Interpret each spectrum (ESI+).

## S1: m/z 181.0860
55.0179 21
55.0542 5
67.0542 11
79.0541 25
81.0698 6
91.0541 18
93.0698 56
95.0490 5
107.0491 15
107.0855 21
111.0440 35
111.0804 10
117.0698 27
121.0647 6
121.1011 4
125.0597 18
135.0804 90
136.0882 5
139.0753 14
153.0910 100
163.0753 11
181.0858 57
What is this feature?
The ion is C10H13O3+. (p = 1.00). Elutes at 6.8 min.
Annotated peaks: 55.0179 = C3H3O+ | 55.0542 = C4H7+ | 67.0542 = C5H7+ | 79.0541 = C6H7+ | 81.0698 = C6H9+ | 91.0541 = C7H7+ loss of C3H6O3 | 93.0698 = C7H9+ loss of C3H4O3 | 95.0490 = C6H7O+ loss of C4H6O2 | 107.0491 = C7H7O+ loss of C3H6O2 | 107.0855 = C8H11+ loss of C2H2O3 | 111.0440 = C6H7O2+ loss of C4H6O | 111.0804 = C7H11O+ loss of C3H2O2 | 117.0698 = C9H9+ loss of CH2O2 + H2O | 121.0647 = C8H9O+ loss of C2H4O2 | 125.0597 = C7H9O2+ loss of C3H4O | 135.0804 = C9H11O+ loss of CH2O2 | 139.0753 = C8H11O2+ loss of C2H2O | 153.0910 = C9H13O2+ loss of CO | 163.0753 = C10H11O2+ loss of H2O | 181.0858 = C10H13O3+ (precursor)

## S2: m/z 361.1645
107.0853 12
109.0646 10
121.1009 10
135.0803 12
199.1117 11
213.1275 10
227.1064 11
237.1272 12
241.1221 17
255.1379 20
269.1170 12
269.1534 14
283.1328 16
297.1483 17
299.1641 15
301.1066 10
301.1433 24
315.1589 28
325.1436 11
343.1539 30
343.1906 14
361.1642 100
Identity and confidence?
The ion is C20H25O6+. (p = 1.00). Elutes at 6.8 min.
Annotated peaks: 107.0853 = C8H11+ | 109.0646 = C7H9O+ | 121.1009 = C9H13+ | 135.0803 = C9H11O+ | 199.1117 = C14H15O+ | 213.1275 = C15H17O+ | 227.1064 = C15H15O2+ | 237.1272 = C17H17O+ | 241.1221 = C16H17O2+ | 255.1379 = C17H19O2+ | 269.1170 = C17H17O3+ loss of C3H8O3 | 269.1534 = C18H21O2+ loss of C2H4O4 | 283.1328 = C18H19O3+ loss of C2H6O3 | 297.1483 = C19H21O3+ loss of CH2O2 + H2O | 299.1641 = C19H23O3+ loss of CH2O3 | 301.1066 = C17H17O5+ loss of C3H8O | 301.1433 = C18H21O4+ loss of C2H4O2 | 315.1589 = C19H23O4+ loss of CH2O2 | 325.1436 = C20H21O4+ loss of 2 H2O | 343.1539 = C20H23O5+ loss of H2O | 361.1642 = C20H25O6+ (precursor)

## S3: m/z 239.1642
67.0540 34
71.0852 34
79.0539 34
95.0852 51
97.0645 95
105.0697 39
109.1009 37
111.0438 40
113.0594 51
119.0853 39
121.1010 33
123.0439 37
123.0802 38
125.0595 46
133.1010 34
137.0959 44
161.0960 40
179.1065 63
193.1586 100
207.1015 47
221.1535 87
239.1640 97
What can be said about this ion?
The ion is C14H23O3+. (p = 1.00). Elutes at 6.9 min.
Annotated peaks: 67.0540 = C5H7+ | 71.0852 = C5H11+ | 79.0539 = C6H7+ | 95.0852 = C7H11+ | 97.0645 = C6H9O+ | 105.0697 = C8H9+ | 109.1009 = C8H13+ | 111.0438 = C6H7O2+ | 113.0594 = C6H9O2+ | 119.0853 = C9H11+ | 121.1010 = C9H13+ | 123.0439 = C7H7O2+ | 123.0802 = C8H11O+ | 125.0595 = C7H9O2+ | 133.1010 = C10H13+ | 137.0959 = C9H13O+ | 161.0960 = C11H13O+ loss of C3H10O2 | 179.1065 = C11H15O2+ loss of C3H8O | 193.1586 = C13H21O+ loss of CH2O2 | 221.1535 = C14H21O2+ loss of H2O | 239.1640 = C14H23O3+ (precursor)

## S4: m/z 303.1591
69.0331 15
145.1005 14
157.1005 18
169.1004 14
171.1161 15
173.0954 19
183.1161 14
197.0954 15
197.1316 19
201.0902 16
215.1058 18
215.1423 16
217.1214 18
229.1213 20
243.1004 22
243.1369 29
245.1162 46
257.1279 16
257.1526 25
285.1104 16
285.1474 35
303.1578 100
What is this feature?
The ion is C18H23O4+. (p = 0.99). Elutes at 6.9 min.
Annotated peaks: 69.0331 = C4H5O+ | 145.1005 = C11H13+ | 157.1005 = C12H13+ | 169.1004 = C13H13+ | 171.1161 = C13H15+ | 173.0954 = C12H13O+ | 183.1161 = C14H15+ | 197.0954 = C14H13O+ | 197.1316 = C15H17+ | 201.0902 = C13H13O2+ | 215.1058 = C14H15O2+ loss of C4H8O2 | 215.1423 = C15H19O+ loss of C3H4O3 | 217.1214 = C14H17O2+ loss of C4H6O2 | 229.1213 = C15H17O2+ loss of C3H6O2 | 243.1004 = C15H15O3+ loss of C3H8O | 243.1369 = C16H19O2+ loss of C2H4O2 | 245.1162 = C15H17O3+ loss of C3H6O | 257.1526 = C17H21O2+ loss of CH2O2 | 285.1474 = C18H21O3+ loss of H2O | 303.1578 = C18H23O4+ (precursor)

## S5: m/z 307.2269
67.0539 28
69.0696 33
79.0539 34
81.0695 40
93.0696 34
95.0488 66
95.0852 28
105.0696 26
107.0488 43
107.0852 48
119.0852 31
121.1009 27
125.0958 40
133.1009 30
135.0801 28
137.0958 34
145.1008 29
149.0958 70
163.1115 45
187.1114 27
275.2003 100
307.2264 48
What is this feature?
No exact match. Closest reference: FA 18:3;O2 ([M+H-H2O]+ 293.2111), shifted by +14.0157 (+CH2). Ion formula C19H31O3+. The link is tentative. Elutes at 6.9 min.
Annotated peaks: 67.0539 = C5H7+ | 69.0696 = C5H9+ | 79.0539 = C6H7+ | 81.0695 = C6H9+ | 93.0696 = C7H9+ | 95.0488 = C6H7O+ | 95.0852 = C7H11+ | 105.0696 = C8H9+ | 107.0488 = C7H7O+ | 107.0852 = C8H11+ | 119.0852 = C9H11+ | 121.1009 = C9H13+ | 125.0958 = C8H13O+ | 133.1009 = C10H13+ | 135.0801 = C9H11O+ | 137.0958 = C9H13O+ | 145.1008 = C11H13+ | 149.0958 = C10H13O+ | 163.1115 = C11H15O+ | 275.2003 = C18H27O2+ loss of CH4O | 307.2264 = C19H31O3+ (precursor)

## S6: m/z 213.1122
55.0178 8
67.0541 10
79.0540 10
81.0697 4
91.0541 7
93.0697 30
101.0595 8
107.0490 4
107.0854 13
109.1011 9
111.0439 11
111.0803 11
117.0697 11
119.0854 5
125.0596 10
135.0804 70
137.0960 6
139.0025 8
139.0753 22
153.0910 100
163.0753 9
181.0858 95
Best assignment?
The ion is C11H17O4+. (p = 1.00). Elutes at 6.8 min.
Annotated peaks: 55.0178 = C3H3O+ | 67.0541 = C5H7+ | 79.0540 = C6H7+ | 81.0697 = C6H9+ | 91.0541 = C7H7+ | 93.0697 = C7H9+ | 101.0595 = C5H9O2+ | 107.0490 = C7H7O+ | 107.0854 = C8H11+ | 109.1011 = C8H13+ | 111.0439 = C6H7O2+ | 111.0803 = C7H11O+ | 117.0697 = C9H9+ loss of C2H8O4 | 119.0854 = C9H11+ loss of C2H6O4 | 125.0596 = C7H9O2+ loss of C4H8O2 | 135.0804 = C9H11O+ loss of C2H6O3 | 137.0960 = C9H13O+ loss of C2H4O3 | 139.0753 = C8H11O2+ loss of C3H6O2 | 153.0910 = C9H13O2+ loss of C2H4O2 | 163.0753 = C10H11O2+ loss of CH6O2 | 181.0858 = C10H13O3+ loss of CH4O

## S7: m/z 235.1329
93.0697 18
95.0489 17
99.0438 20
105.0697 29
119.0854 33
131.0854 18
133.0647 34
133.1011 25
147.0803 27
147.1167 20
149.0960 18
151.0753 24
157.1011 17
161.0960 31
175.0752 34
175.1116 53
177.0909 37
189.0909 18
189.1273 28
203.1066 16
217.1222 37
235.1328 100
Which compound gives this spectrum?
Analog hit: Dihydroartemisinin | CC1CCC2C(C)C(O)OC3OC4(C)CCC1C32OO4 | [M+H-2H2O]+ | delta -14.0157 | -CH2. That gives C14H19O3+. Treat the relationship as a lead only. Elutes at 6.8 min.
Annotated peaks: 93.0697 = C7H9+ | 95.0489 = C6H7O+ | 105.0697 = C8H9+ | 119.0854 = C9H11+ | 131.0854 = C10H11+ | 133.0647 = C9H9O+ | 133.1011 = C10H13+ | 147.0803 = C10H11O+ loss of C4H8O2 | 147.1167 = C11H15+ loss of C3H4O3 | 149.0960 = C10H13O+ loss of C4H6O2 | 151.0753 = C9H11O2+ loss of C5H8O | 157.1011 = C12H13+ loss of C2H6O3 | 161.0960 = C11H13O+ loss of C3H6O2 | 175.1116 = C12H15O+ loss of C2H4O2 | 177.0909 = C11H13O2+ loss of C3H6O | 189.1273 = C13H17O+ loss of CH2O2 | 217.1222 = C14H17O2+ loss of H2O | 235.1328 = C14H19O3+ (precursor)

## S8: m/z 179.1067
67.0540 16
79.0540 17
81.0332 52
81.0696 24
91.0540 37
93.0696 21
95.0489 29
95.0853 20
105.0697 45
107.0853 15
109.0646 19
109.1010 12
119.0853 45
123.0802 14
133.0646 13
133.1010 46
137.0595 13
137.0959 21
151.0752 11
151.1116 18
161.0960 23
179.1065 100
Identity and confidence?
The ion is C11H15O2+. (p = 1.00). Elutes at 6.9 min.
Annotated peaks: 67.0540 = C5H7+ | 79.0540 = C6H7+ | 81.0332 = C5H5O+ loss of C6H10O | 81.0696 = C6H9+ loss of C5H6O2 | 91.0540 = C7H7+ loss of C4H8O2 | 93.0696 = C7H9+ loss of C4H6O2 | 95.0489 = C6H7O+ loss of C5H8O | 95.0853 = C7H11+ loss of C4H4O2 | 105.0697 = C8H9+ loss of C3H6O2 | 107.0853 = C8H11+ loss of C3H4O2 | 109.0646 = C7H9O+ loss of C4H6O | 109.1010 = C8H13+ loss of C3H2O2 | 119.0853 = C9H11+ loss of C2H4O2 | 123.0802 = C8H11O+ loss of C3H4O | 133.0646 = C9H9O+ loss of C2H6O | 133.1010 = C10H13+ loss of CH2O2 | 137.0595 = C8H9O2+ loss of C3H6 | 137.0959 = C9H13O+ loss of C2H2O | 151.0752 = C9H11O2+ loss of C2H4 | 151.1116 = C10H15O+ loss of CO | 161.0960 = C11H13O+ loss of H2O | 179.1065 = C11H15O2+ (precursor)

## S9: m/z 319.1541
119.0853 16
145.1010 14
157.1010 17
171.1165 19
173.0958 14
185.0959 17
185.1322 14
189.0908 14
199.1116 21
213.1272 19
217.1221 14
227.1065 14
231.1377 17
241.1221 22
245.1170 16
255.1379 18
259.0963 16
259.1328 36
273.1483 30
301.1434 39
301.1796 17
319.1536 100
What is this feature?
The ion is C18H23O5+. (p = 1.00). Elutes at 6.9 min.
Annotated peaks: 119.0853 = C9H11+ | 145.1010 = C11H13+ | 157.1010 = C12H13+ | 171.1165 = C13H15+ | 173.0958 = C12H13O+ | 185.0959 = C13H13O+ | 185.1322 = C14H17+ | 189.0908 = C12H13O2+ | 199.1116 = C14H15O+ | 213.1272 = C15H17O+ | 217.1221 = C14H17O2+ | 227.1065 = C15H15O2+ loss of C3H8O3 | 231.1377 = C15H19O2+ loss of C3H4O3 | 241.1221 = C16H17O2+ loss of C2H6O3 | 245.1170 = C15H17O3+ loss of C3H6O2 | 255.1379 = C17H19O2+ loss of CH2O2 + H2O | 259.0963 = C15H15O4+ loss of C3H8O | 259.1328 = C16H19O3+ loss of C2H4O2 | 273.1483 = C17H21O3+ loss of CH2O2 | 301.1434 = C18H21O4+ loss of H2O | 319.1536 = C18H23O5+ (precursor)

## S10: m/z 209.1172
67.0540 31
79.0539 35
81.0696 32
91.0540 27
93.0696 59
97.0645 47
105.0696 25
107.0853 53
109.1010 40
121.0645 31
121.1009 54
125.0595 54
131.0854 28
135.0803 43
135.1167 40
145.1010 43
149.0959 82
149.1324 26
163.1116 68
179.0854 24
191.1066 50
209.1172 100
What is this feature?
The ion is C12H17O3+. (p = 1.00). Elutes at 6.8 min.
Annotated peaks: 67.0540 = C5H7+ | 79.0539 = C6H7+ | 81.0696 = C6H9+ | 91.0540 = C7H7+ | 93.0696 = C7H9+ | 97.0645 = C6H9O+ | 105.0696 = C8H9+ | 107.0853 = C8H11+ | 109.1010 = C8H13+ | 121.0645 = C8H9O+ loss of C4H8O2 | 121.1009 = C9H13+ loss of C3H4O3 | 125.0595 = C7H9O2+ loss of C5H8O | 131.0854 = C10H11+ loss of C2H6O3 | 135.0803 = C9H11O+ loss of C3H6O2 | 135.1167 = C10H15+ loss of C2H2O3 | 145.1010 = C11H13+ loss of CH2O2 + H2O | 149.0959 = C10H13O+ loss of C2H4O2 | 163.1116 = C11H15O+ loss of CH2O2 | 191.1066 = C12H15O2+ loss of H2O | 209.1172 = C12H17O3+ (precursor)

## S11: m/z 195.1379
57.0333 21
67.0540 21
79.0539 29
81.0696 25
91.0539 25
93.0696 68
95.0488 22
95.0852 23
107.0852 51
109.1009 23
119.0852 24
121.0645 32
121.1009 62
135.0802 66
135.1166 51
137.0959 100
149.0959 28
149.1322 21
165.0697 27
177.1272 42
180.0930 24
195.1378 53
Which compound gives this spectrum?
The ion is C12H19O2+. (p = 1.00). Elutes at 6.8 min.
Annotated peaks: 57.0333 = C3H5O+ | 67.0540 = C5H7+ | 79.0539 = C6H7+ | 81.0696 = C6H9+ | 91.0539 = C7H7+ | 93.0696 = C7H9+ | 95.0488 = C6H7O+ | 95.0852 = C7H11+ | 107.0852 = C8H11+ loss of C4H8O2 | 109.1009 = C8H13+ loss of C4H6O2 | 119.0852 = C9H11+ loss of C3H8O2 | 121.0645 = C8H9O+ loss of C4H10O | 121.1009 = C9H13+ loss of C3H6O2 | 135.0802 = C9H11O+ loss of C3H8O | 135.1166 = C10H15+ loss of C2H4O2 | 137.0959 = C9H13O+ loss of C3H6O | 149.0959 = C10H13O+ loss of C2H6O | 149.1322 = C11H17+ loss of CH2O2 | 177.1272 = C12H17O+ loss of H2O | 195.1378 = C12H19O2+ (precursor)

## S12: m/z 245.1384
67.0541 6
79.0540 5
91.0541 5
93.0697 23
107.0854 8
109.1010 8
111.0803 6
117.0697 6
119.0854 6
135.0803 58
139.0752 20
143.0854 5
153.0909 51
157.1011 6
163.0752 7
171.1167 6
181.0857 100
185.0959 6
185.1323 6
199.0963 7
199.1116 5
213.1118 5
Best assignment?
C12H21O5+; most likely C12H20O5 as [M+H]+. No structure assigned. (p = 0.96). Elutes at 6.8 min.
Annotated peaks: 67.0541 = C5H7+ | 79.0540 = C6H7+ | 91.0541 = C7H7+ | 93.0697 = C7H9+ | 107.0854 = C8H11+ | 109.1010 = C8H13+ | 111.0803 = C7H11O+ | 117.0697 = C9H9+ | 119.0854 = C9H11+ | 135.0803 = C9H11O+ | 139.0752 = C8H11O2+ | 143.0854 = C11H11+ | 153.0909 = C9H13O2+ loss of C3H8O3 | 163.0752 = C10H11O2+ loss of C2H10O3 | 181.0857 = C10H13O3+ loss of C2H8O2 | 199.0963 = C10H15O4+ loss of C2H6O | 213.1118 = C11H17O4+ loss of CH4O

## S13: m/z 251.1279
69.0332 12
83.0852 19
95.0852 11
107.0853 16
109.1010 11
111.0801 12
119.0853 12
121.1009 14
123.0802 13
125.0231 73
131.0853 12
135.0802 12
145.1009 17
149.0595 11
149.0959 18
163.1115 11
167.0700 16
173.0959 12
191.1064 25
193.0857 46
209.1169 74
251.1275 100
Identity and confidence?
The ion is C14H19O4+. (p = 1.00). Elutes at 6.8 min.
Annotated peaks: 69.0332 = C4H5O+ | 83.0852 = C6H11+ | 95.0852 = C7H11+ | 107.0853 = C8H11+ | 109.1010 = C8H13+ | 111.0801 = C7H11O+ | 119.0853 = C9H11+ | 121.1009 = C9H13+ | 123.0802 = C8H11O+ | 125.0231 = C6H5O3+ | 131.0853 = C10H11+ | 135.0802 = C9H11O+ | 145.1009 = C11H13+ | 149.0595 = C9H9O2+ | 149.0959 = C10H13O+ | 163.1115 = C11H15O+ loss of C3H4O3 | 167.0700 = C9H11O3+ loss of C5H8O | 173.0959 = C12H13O+ loss of C2H6O3 | 191.1064 = C12H15O2+ loss of C2H4O2 | 193.0857 = C11H13O3+ loss of C3H6O | 209.1169 = C12H17O3+ loss of C2H2O | 251.1275 = C14H19O4+ (precursor)

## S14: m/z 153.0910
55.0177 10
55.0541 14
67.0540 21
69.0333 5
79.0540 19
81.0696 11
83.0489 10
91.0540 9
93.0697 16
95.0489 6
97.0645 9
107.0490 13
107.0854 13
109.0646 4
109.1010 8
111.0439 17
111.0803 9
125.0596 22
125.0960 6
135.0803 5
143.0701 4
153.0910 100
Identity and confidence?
The ion is C9H13O2+. (p = 1.00). Elutes at 6.8 min.
Annotated peaks: 55.0177 = C3H3O+ loss of C6H10O | 55.0541 = C4H7+ loss of C5H6O2 | 67.0540 = C5H7+ loss of C4H6O2 | 69.0333 = C4H5O+ loss of C5H8O | 79.0540 = C6H7+ loss of C3H6O2 | 81.0696 = C6H9+ loss of C3H4O2 | 83.0489 = C5H7O+ loss of C4H6O | 91.0540 = C7H7+ loss of C2H6O2 | 93.0697 = C7H9+ loss of C2H4O2 | 95.0489 = C6H7O+ loss of C3H6O | 97.0645 = C6H9O+ loss of C3H4O | 107.0490 = C7H7O+ loss of C2H6O | 107.0854 = C8H11+ loss of CH2O2 | 109.0646 = C7H9O+ loss of C2H4O | 109.1010 = C8H13+ loss of CO2 | 111.0439 = C6H7O2+ loss of C3H6 | 111.0803 = C7H11O+ loss of C2H2O | 125.0596 = C7H9O2+ loss of C2H4 | 125.0960 = C8H13O+ loss of CO | 135.0803 = C9H11O+ loss of H2O | 153.0910 = C9H13O2+ (precursor)

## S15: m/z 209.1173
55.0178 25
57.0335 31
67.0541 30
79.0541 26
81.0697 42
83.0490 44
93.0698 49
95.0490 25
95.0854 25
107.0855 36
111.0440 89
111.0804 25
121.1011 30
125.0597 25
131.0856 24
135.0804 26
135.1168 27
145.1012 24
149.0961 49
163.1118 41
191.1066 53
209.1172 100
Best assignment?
The ion is C12H17O3+. (p = 1.00). Elutes at 6.9 min.
Annotated peaks: 55.0178 = C3H3O+ | 57.0335 = C3H5O+ | 67.0541 = C5H7+ | 79.0541 = C6H7+ | 81.0697 = C6H9+ | 83.0490 = C5H7O+ | 93.0698 = C7H9+ | 95.0490 = C6H7O+ | 95.0854 = C7H11+ | 107.0855 = C8H11+ | 111.0440 = C6H7O2+ loss of C6H10O | 111.0804 = C7H11O+ loss of C5H6O2 | 121.1011 = C9H13+ loss of C3H4O3 | 125.0597 = C7H9O2+ loss of C5H8O | 131.0856 = C10H11+ loss of C2H6O3 | 135.0804 = C9H11O+ loss of C3H6O2 | 135.1168 = C10H15+ loss of C2H2O3 | 145.1012 = C11H13+ loss of CH2O2 + H2O | 149.0961 = C10H13O+ loss of C2H4O2 | 163.1118 = C11H15O+ loss of CH2O2 | 191.1066 = C12H15O2+ loss of H2O | 209.1172 = C12H17O3+ (precursor)

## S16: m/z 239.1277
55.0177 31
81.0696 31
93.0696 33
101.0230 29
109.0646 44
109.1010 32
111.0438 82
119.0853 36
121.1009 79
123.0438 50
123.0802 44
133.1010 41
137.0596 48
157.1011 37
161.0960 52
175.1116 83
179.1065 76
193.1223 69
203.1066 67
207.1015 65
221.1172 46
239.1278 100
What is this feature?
The ion is C13H19O4+. (p = 0.99). Elutes at 6.8 min.
Annotated peaks: 55.0177 = C3H3O+ | 81.0696 = C6H9+ | 93.0696 = C7H9+ | 101.0230 = C4H5O3+ | 109.0646 = C7H9O+ | 109.1010 = C8H13+ | 111.0438 = C6H7O2+ | 119.0853 = C9H11+ | 121.1009 = C9H13+ | 123.0438 = C7H7O2+ | 123.0802 = C8H11O+ | 133.1010 = C10H13+ | 137.0596 = C8H9O2+ | 157.1011 = C12H13+ loss of CH6O4 | 161.0960 = C11H13O+ loss of C2H6O3 | 175.1116 = C12H15O+ loss of CH2O2 + H2O | 179.1065 = C11H15O2+ loss of C2H4O2 | 193.1223 = C12H17O2+ loss of CH2O2 | 203.1066 = C13H15O2+ loss of 2 H2O | 207.1015 = C12H15O3+ loss of CH4O | 221.1172 = C13H17O3+ loss of H2O | 239.1278 = C13H19O4+ (precursor)

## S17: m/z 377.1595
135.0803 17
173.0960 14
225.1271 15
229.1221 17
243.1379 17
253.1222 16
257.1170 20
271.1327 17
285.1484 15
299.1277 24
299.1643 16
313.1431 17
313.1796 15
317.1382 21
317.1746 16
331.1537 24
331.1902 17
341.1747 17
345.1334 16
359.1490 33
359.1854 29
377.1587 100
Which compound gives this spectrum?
The ion is C20H25O7+. (p = 1.00). Elutes at 6.8 min.
Annotated peaks: 135.0803 = C9H11O+ | 173.0960 = C12H13O+ | 225.1271 = C16H17O+ | 229.1221 = C15H17O2+ | 243.1379 = C16H19O2+ | 253.1222 = C17H17O2+ | 257.1170 = C16H17O3+ | 271.1327 = C17H19O3+ | 285.1484 = C18H21O3+ loss of C2H4O4 | 299.1277 = C18H19O4+ loss of C2H6O3 | 299.1643 = C19H23O3+ loss of CH2O4 | 313.1431 = C19H21O4+ loss of CH2O2 + H2O | 317.1382 = C18H21O5+ loss of C2H4O2 | 331.1537 = C19H23O5+ loss of CH2O2 | 345.1334 = C19H21O6+ loss of CH4O | 359.1490 = C20H23O6+ loss of H2O | 377.1587 = C20H25O7+ (precursor)

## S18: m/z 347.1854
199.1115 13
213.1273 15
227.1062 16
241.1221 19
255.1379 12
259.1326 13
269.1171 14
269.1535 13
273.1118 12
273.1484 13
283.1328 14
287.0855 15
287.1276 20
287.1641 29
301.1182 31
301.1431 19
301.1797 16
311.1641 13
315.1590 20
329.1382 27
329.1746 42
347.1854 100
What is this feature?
The ion is C20H27O5+. (p = 0.99). Elutes at 6.8 min.
Annotated peaks: 199.1115 = C14H15O+ | 213.1273 = C15H17O+ | 227.1062 = C15H15O2+ | 241.1221 = C16H17O2+ | 255.1379 = C17H19O2+ loss of C3H8O3 | 259.1326 = C16H19O3+ loss of C4H8O2 | 269.1171 = C17H17O3+ loss of C3H10O2 | 269.1535 = C18H21O2+ loss of C2H6O3 | 273.1118 = C16H17O4+ loss of C4H10O | 273.1484 = C17H21O3+ loss of C3H6O2 | 283.1328 = C18H19O3+ loss of C2H8O2 | 287.1276 = C17H19O4+ loss of C3H8O | 287.1641 = C18H23O3+ loss of C2H4O2 | 301.1431 = C18H21O4+ loss of C2H6O | 301.1797 = C19H25O3+ loss of CH2O2 | 311.1641 = C20H23O3+ loss of 2 H2O | 315.1590 = C19H23O4+ loss of CH4O | 329.1746 = C20H25O4+ loss of H2O | 347.1854 = C20H27O5+ (precursor)

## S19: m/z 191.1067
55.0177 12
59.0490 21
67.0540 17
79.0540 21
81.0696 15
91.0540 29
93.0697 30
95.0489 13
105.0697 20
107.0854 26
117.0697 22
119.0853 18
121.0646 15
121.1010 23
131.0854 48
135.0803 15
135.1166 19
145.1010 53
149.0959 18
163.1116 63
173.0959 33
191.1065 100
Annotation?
The ion is C12H15O2+. (p = 1.00). Elutes at 6.9 min.
Annotated peaks: 55.0177 = C3H3O+ | 59.0490 = C3H7O+ | 67.0540 = C5H7+ | 79.0540 = C6H7+ | 81.0696 = C6H9+ | 91.0540 = C7H7+ | 93.0697 = C7H9+ loss of C5H6O2 | 95.0489 = C6H7O+ loss of C6H8O | 105.0697 = C8H9+ loss of C4H6O2 | 107.0854 = C8H11+ loss of C4H4O2 | 117.0697 = C9H9+ loss of C3H6O2 | 119.0853 = C9H11+ loss of C3H4O2 | 121.0646 = C8H9O+ loss of C4H6O | 121.1010 = C9H13+ loss of C3H2O2 | 131.0854 = C10H11+ loss of C2H4O2 | 135.0803 = C9H11O+ loss of C3H4O | 135.1166 = C10H15+ loss of C2O2 | 145.1010 = C11H13+ loss of CH2O2 | 149.0959 = C10H13O+ loss of C2H2O | 163.1116 = C11H15O+ loss of CO | 173.0959 = C12H13O+ loss of H2O | 191.1065 = C12H15O2+ (precursor)

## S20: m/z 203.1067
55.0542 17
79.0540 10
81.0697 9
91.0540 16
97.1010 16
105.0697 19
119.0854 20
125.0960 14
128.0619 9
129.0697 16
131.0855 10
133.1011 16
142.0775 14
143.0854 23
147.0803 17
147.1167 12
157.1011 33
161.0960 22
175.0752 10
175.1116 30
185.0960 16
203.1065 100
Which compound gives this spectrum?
The ion is C13H15O2+. (p = 1.00). Elutes at 6.9 min.
Annotated peaks: 55.0542 = C4H7+ | 79.0540 = C6H7+ | 81.0697 = C6H9+ | 91.0540 = C7H7+ | 105.0697 = C8H9+ loss of C5H6O2 | 119.0854 = C9H11+ loss of C4H4O2 | 128.0619 = C10H8+• | 129.0697 = C10H9+ loss of C3H6O2 | 131.0855 = C10H11+ loss of C3H4O2 | 133.1011 = C10H13+ loss of C3H2O2 | 142.0775 = C11H10+• | 143.0854 = C11H11+ loss of C2H4O2 | 147.0803 = C10H11O+ loss of C3H4O | 147.1167 = C11H15+ loss of C2O2 | 157.1011 = C12H13+ loss of CH2O2 | 161.0960 = C11H13O+ loss of C2H2O | 175.0752 = C11H11O2+ loss of C2H4 | 175.1116 = C12H15O+ loss of CO | 185.0960 = C13H13O+ loss of H2O | 203.1065 = C13H15O2+ (precursor)

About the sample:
Mass spectrometer: Orbitrap Fusion Lumos
Preparation in this study: Solid-phase extracted (PPL) marine DOM and algal extracts, reversed-phase LC-MS/MS in positive mode on Orbitrap Fusion Lumos.
Method: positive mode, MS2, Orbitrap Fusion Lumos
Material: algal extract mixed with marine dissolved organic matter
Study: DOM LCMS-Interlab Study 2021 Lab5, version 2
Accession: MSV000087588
